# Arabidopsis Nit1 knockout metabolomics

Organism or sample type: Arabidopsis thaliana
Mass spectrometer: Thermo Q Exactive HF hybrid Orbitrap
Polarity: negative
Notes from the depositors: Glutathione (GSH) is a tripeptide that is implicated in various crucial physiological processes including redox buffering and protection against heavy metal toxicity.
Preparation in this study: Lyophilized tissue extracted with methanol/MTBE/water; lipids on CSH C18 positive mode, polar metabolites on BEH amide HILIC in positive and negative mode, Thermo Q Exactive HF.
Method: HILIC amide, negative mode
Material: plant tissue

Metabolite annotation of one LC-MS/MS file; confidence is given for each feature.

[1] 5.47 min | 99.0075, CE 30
strong (>30%): 71.0125 [C3H3O2- (CO lost)]
medium (5-30%): 99.0077 [C4H3O3- (precursor)]
weak (<5%): 53.0021
Result: The ion is C4H3O3-. Estimated probability 1.00.

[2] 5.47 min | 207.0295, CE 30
strong (>30%): 119.0491 [C8H7O- (C2O4 lost)] 207.0297 [C10H7O5- (precursor)]
medium (5-30%): 135.0441 [C8H7O2- (C2O3 lost)] 163.0393 [C9H7O3- (CO2 lost)]
weak (<5%): 107.0492 134.0364
Result: Likely formula C10H8O5 ([M-H]-, ion C10H7O5-). Estimated probability 0.99.

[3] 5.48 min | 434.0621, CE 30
strong (>30%): 74.9897 [C2H3OS-] 95.9511 96.9589 [HO4S-] 434.0622 [C13H24NO9S3- (precursor)]
medium (5-30%): 79.9561
weak (<5%): 85.0283 192.0518 259.0131
Result: The ion is C13H24NO9S3-. Estimated probability 0.99.

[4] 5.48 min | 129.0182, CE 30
strong (>30%): 57.0333 [C3H5O- (C2O3 lost)] 67.0176 [C4H3O- (CH2O3 lost)]
medium (5-30%): 129.0183 [C5H5O4- (precursor)]
Result: The ion is C5H5O4-. Estimated probability 1.00.

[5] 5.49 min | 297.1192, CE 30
strong (>30%): 251.1132 [C10H19O7- (CH2O2 lost)]
medium (5-30%): 59.0126 [C2H3O2-] 71.0123 [C3H3O2-] 96.9587 101.0230 [C4H5O3-] 113.0238 [C5H5O3-] 161.0451 [C6H9O5-] 217.1439
Result: The ion is C11H21O9-. Estimated probability 0.98.
